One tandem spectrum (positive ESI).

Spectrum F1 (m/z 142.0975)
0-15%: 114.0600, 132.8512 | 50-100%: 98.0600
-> The ion is C6H12N3O+. (p = 0.90). Retention 16.6 min. CE 35.

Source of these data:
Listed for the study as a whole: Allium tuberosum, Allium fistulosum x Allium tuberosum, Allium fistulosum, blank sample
Mass spectrometer: LTQ-FT (Thermo Fisher Scientific)
Sample: cultivar: Kinumidori; organism: Allium tuberosum; tissue: leaf
Study: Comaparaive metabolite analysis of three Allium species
